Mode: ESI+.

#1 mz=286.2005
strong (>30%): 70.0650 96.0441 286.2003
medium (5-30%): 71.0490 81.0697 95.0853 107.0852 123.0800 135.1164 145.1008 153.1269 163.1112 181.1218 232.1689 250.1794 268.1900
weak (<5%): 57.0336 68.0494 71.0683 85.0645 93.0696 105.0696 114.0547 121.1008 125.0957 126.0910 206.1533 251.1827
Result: Ion formula C15H28NO4+; adduct and structure open. Confidence 1.00. Retention time: 3.1 min.
Fragment ions: 70.0650 C4H8N+; 71.0490 C4H7O+; 81.0697 C6H9+; 93.0696 C7H9+; 95.0853 C7H11+; 96.0441 C5H6NO+; 107.0852 C8H11+; 123.0800 C8H11O+; 135.1164 C10H15+; 145.1008 C11H13+; 153.1269 C10H17O+; 181.1218 C11H17O2+; 232.1689 C15H22NO+ (3 H2O lost); 250.1794 C15H24NO2+ (2 H2O lost); 268.1900 C15H26NO3+ (H2O lost); 286.2003 C15H28NO4+ (precursor)

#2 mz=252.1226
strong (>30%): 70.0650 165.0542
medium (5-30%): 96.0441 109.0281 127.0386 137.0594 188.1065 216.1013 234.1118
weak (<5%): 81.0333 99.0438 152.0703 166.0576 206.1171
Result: Likely formula C13H17NO4 ([M+H]+, ion C13H18NO4+). Confidence 0.76. Retention time: 3.1 min.
Fragment ions: 70.0650 C4H8N+; 81.0333 C5H5O+; 96.0441 C5H6NO+; 109.0281 C6H5O2+; 127.0386 C6H7O3+; 137.0594 C8H9O2+; 165.0542 C9H9O3+ (C4H9NO lost); 188.1065 C12H14NO+ (CH2O2 + H2O lost); 216.1013 C13H14NO2+ (2 H2O lost); 234.1118 C13H16NO3+ (H2O lost)

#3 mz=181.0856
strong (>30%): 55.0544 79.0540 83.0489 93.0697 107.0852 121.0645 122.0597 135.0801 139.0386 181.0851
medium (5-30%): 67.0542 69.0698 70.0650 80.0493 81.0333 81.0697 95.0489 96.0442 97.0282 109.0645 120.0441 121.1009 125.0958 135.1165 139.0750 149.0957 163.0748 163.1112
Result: Best formula C10H12O3 as [M+H]+; not identified further. Retention time: 3.1 min.
Fragment ions: 55.0544 C4H7+; 67.0542 C5H7+; 69.0698 C5H9+; 79.0540 C6H7+; 81.0333 C5H5O+; 81.0697 C6H9+; 83.0489 C5H7O+ (C5H6O2 lost); 93.0697 C7H9+ (C3H4O3 lost); 95.0489 C6H7O+ (C4H6O2 lost); 97.0282 C5H5O2+ (C5H8O lost); 107.0852 C8H11+ (C2H2O3 lost); 109.0645 C7H9O+ (C3H4O2 lost); 121.0645 C8H9O+ (C2H4O2 lost); 125.0958 C8H13O+ (C2O2 lost); 135.0801 C9H11O+ (CH2O2 lost); 139.0386 C7H7O3+ (C3H6 lost); 139.0750 C8H11O2+ (C2H2O lost); 163.0748 C10H11O2+ (H2O lost); 181.0851 C10H13O3+ (precursor)

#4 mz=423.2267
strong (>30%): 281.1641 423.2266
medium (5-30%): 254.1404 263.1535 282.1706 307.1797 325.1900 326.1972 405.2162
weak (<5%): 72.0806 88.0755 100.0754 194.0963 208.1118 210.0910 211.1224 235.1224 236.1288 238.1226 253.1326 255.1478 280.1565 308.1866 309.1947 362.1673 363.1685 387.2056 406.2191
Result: Likely formula C25H30N2O4 ([M+H]+, ion C25H31N2O4+). Confidence 0.95. Retention time: 3.2 min.
Fragment ions: 72.0806 C4H10N+; 88.0755 C4H10NO+; 100.0754 C5H10NO+; 208.1118 C15H14N+; 210.0910 C14H12NO+; 211.1224 C14H15N2+; 235.1224 C16H15N2+; 253.1326 C16H17N2O+; 254.1404 C16H18N2O+•; 255.1478 C16H19N2O+; 263.1535 C18H19N2+; 281.1641 C18H21N2O+; 307.1797 C20H23N2O+; 309.1947 C20H25N2O+; 325.1900 C20H25N2O2+ (C5H6O2 lost); 387.2056 C25H27N2O2+ (2 H2O lost); 405.2162 C25H29N2O3+ (H2O lost); 423.2266 C25H31N2O4+ (precursor)

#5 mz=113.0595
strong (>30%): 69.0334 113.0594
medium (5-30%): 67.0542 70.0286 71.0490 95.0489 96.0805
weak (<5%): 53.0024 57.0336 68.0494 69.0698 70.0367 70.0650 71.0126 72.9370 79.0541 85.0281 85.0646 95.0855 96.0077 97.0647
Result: Ion formula C6H9O2+; adduct and structure open. Confidence 1.00. Retention time: 3.2 min.
Fragment ions: 57.0336 C3H5O+ (C3H4O lost); 67.0542 C5H7+ (CH2O2 lost); 69.0334 C4H5O+ (C2H4O lost); 69.0698 C5H9+ (CO2 lost); 71.0490 C4H7O+ (C2H2O lost); 85.0646 C5H9O+ (CO lost); 95.0489 C6H7O+ (H2O lost); 113.0594 C6H9O2+ (precursor)
Structure candidates for C6H10O3 [M+H-H2O]+, most likely first: 39% (Hydroxyethyl)methacrylate, C=C(C)C(=O)OCCO; 61% something else

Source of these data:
Species named by the depositors: Alternaria
Instrument: Q Exactive
Study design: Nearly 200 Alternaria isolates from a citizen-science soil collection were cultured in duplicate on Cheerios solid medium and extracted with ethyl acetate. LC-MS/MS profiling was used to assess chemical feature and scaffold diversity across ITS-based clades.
Extract: ethyl acetate
Time: 3 weeks
Material: fungal culture extract
Method: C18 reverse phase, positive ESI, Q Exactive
Study: Chemical and Genetic Fungal Diversity
Repository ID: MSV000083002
